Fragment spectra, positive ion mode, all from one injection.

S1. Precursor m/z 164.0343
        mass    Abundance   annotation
      80.049          100 C5H6N+ (C3O3 lost)
     164.034           71 C8H6NO3+ (precursor)
     136.039           33 C7H6NO2+ (CO lost)
      65.039           14 C5H5+ (C3HNO3 lost)
     118.967           12
     119.975            8
     108.044            7 C6H6NO+ (C2O2 lost)
     105.070            6
     122.027            5
      53.039            4
      81.033            4
     111.044            4
      76.021            3
      69.029            3
      60.938            3
      89.951            3
Annotation: The ion is C8H6NO3+. Elutes at 3.5 min.
Candidates for C8H5NO3 [M+H]+, with the chance of each: O=c1[nH]c2ccccc2oc1=O (0.15); O=C1Oc2ccccc2C1=NO (in silico) (0.04); none of these (0.81)

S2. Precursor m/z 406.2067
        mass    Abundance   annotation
     227.128          100 C12H19O4+ (C6H13NO5 lost)
      85.065           58     C5H9O+
     209.117           53 C12H17O3+ (C6H15NO6 lost)
     131.086           37    C10H11+
     149.096           34   C10H13O+
     191.107           30  C12H15O2+
     167.106           22  C10H15O2+
     145.101           15    C11H13+
     163.112           14   C11H15O+
      67.054           13      C5H7+
     107.086           13     C8H11+
     121.101           11     C9H13+
      71.049           11     C4H7O+
      85.028            9    C4H5O2+
     119.085            8     C9H11+
     117.070            7      C9H9+
      93.070            7      C7H9+
     266.029            7
     157.837            6
     293.194            6
     184.900            6
     142.017            6
Annotation: [M+NH4]+, C18H28O9, O=C(O)CC1CCC(=O)C1CC=CCCOC1OC(CO)C(O)C(O)C1O, 12:4+3O fatty acyl hexoside [level 2] No standard was run, so an isomer is possible. Elutes at 3.7 min.

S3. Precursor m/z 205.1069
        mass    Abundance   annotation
     101.060          100 C5H9O2+ (C4H8O3 lost)
     187.096           68 C9H15O4+ (H2O lost)
     111.044           66 C6H7O2+ (C3H10O3 lost)
     129.054           51 C6H9O3+ (C3H8O2 lost)
      83.049           36 C5H7O+ (C4H10O4 lost)
      55.054           32 C4H7+ (C5H10O5 lost)
     147.065           31 C6H11O4+ (C3H6O lost)
      59.049           11 C3H7O+ (C6H10O4 lost)
     146.060            9
     188.071            9
     149.024            8
     123.080            7
     169.086            7 C9H13O3+ (2 H2O lost)
     188.100            6
     144.081            5
     116.966            5
     163.966            5
     151.075            5
      55.935            5
     131.049            4
      84.965            4
Annotation: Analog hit: adipic acid | O=C(O)CCCCC(=O)O | [M+H]+ | delta +58.0419 | +C3H6O. So [M+H]+ of C9H16O5. The link is tentative. Elutes at 3.8 min.

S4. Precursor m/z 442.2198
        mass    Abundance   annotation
     104.107          100   C5H14NO+
     184.073           78 C5H15NO4P+
      86.096           44    C5H12N+
     442.219           37 C18H37NO9P+ (precursor)
     125.000           22   C2H6O4P+
      60.081           13    C3H10N+
     424.210            7 C18H35NO8P+ (H2O lost)
     254.026            6
      55.054            4      C4H7+
      97.101            4
      53.953            2
Annotation: C18H37NO9P+; most likely C18H36NO9P as [M+H]+. No structure assigned. Likely class: Glycerophospholipids. Elutes at 4.6 min.

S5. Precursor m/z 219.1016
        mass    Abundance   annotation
     219.101          100 C13H15O3+ (precursor)
     201.091           71 C13H13O2+ (H2O lost)
     141.055           34 C7H9O3+ (C6H6 lost)
     149.096           28 C10H13O+ (C3H2O2 lost)
     173.096           25 C12H13O+ (CH2O2 lost)
     155.086           22 C12H11+ (CH2O2 + H2O lost)
     183.080           22 C13H11O+ (2 H2O lost)
     131.085           20 C10H11+ (C3H4O3 lost)
      79.054           18 C6H7+ (C7H8O3 lost)
     177.091           18 C11H13O2+ (C2H2O lost)
     137.060           18 C8H9O2+ (C5H6O lost)
      95.049           16 C6H7O+ (C7H8O2 lost)
     105.070           15 C8H9+ (C5H6O3 lost)
      93.070           12 C7H9+ (C6H6O3 lost)
     145.101           12 C11H13+ (C2H2O3 lost)
     191.107           11 C12H15O2+ (CO lost)
     129.070           11 C10H9+ (C3H6O3 lost)
     142.078           10   C11H10+•
     107.086            9 C8H11+ (C5H4O3 lost)
     159.081            8 C11H11O+ (C2H4O2 lost)
      96.057            7
     109.065            7 C7H9O+ (C6H6O2 lost)
     117.070            7 C9H9+ (C4H6O3 lost)
      83.049            6 C5H7O+ (C8H8O2 lost)
     123.044            6 C7H7O2+ (C6H8O lost)
      81.033            5 C5H5O+ (C8H10O2 lost)
     149.060            5 C9H9O2+ (C4H6O lost)
     121.101            5 C9H13+ (C4H2O3 lost)
Annotation: The ion is C13H15O3+. Elutes at 4.6 min.

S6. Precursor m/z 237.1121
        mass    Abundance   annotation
     219.101          100 C13H15O3+ (H2O lost)
     201.091           50 C13H13O2+ (2 H2O lost)
     104.070           28
     149.096           27 C10H13O+ (C3H4O3 lost)
     141.055           21 C7H9O3+ (C6H8O lost)
     173.096           21 C12H13O+ (CH2O2 + H2O lost)
     131.086           18 C10H11+ (C3H6O4 lost)
     183.080           18 C13H11O+ (3 H2O lost)
     155.085           16 C12H11+ (CH6O4 lost)
     137.060           15 C8H9O2+ (C5H8O2 lost)
      93.070           15 C7H9+ (C6H8O4 lost)
      79.054           14 C6H7+ (C7H10O4 lost)
     191.106           11 C12H15O2+ (CH2O2 lost)
     105.070           10 C8H9+ (C5H8O4 lost)
      95.049           10 C6H7O+ (C7H10O3 lost)
     129.070           10 C10H9+ (C3H8O4 lost)
     115.964            9
     145.101            9 C11H13+ (C2H4O4 lost)
     237.110            9 C13H17O4+ (precursor)
      91.054            9 C7H7+ (C6H10O4 lost)
      56.050            8
     149.060            7 C9H9O2+ (C4H8O2 lost)
     142.078            7
     133.975            5
     107.086            5 C8H11+ (C5H6O4 lost)
     153.070            5 C12H9+ (CH8O4 lost)
     109.065            5 C7H9O+ (C6H8O3 lost)
     117.070            5 C9H9+ (C4H8O4 lost)
Annotation: C13H17O4+; most likely C13H16O4 as [M+H]+. No structure assigned. Elutes at 4.6 min.

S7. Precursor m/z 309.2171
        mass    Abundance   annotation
     309.217          100 C17H29N2O3+ (precursor)
     204.175           70 C14H22N+ (C3H7NO3 lost)
      84.081           31    C5H10N+
     267.205           23
     138.128           11 C9H16N+ (C8H13NO3 lost)
     222.184            8 C14H24NO+ (C3H5NO2 lost)
     130.087            8 C6H12NO2+ (C11H17NO lost)
     148.112            8 C10H14N+ (C7H15NO3 lost)
      59.049            7     C3H7O+
     185.127            6
     106.134            6
     206.945            6
      70.989            5
     156.880            5
      69.044            5    C3H5N2+
Annotation: C17H29N2O3+; most likely C17H28N2O3 as [M+H]+. No structure assigned. Elutes at 6.4 min.
Candidates for C17H28N2O3 [M+H]+, with the chance of each: CCCCCc1cccn1CCCCC(NC(C)=O)C(=O)O (in silico) (0.13); none of these (0.87)

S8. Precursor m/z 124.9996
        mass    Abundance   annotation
     125.000          100 C2H6O4P+ (precursor)
      98.984           67 H4O4P+ (C2H2 lost)
      91.070           25
      97.040           22
     107.060           18
      56.050            6
Annotation: The ion is C2H6O4P+. Possibly formed in the source. Elutes at 7.5 min.

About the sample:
Sample origin: Mus musculus
Acquired on: Q Exactive
This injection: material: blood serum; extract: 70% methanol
Data set: BAAT knockout mouse metabolome
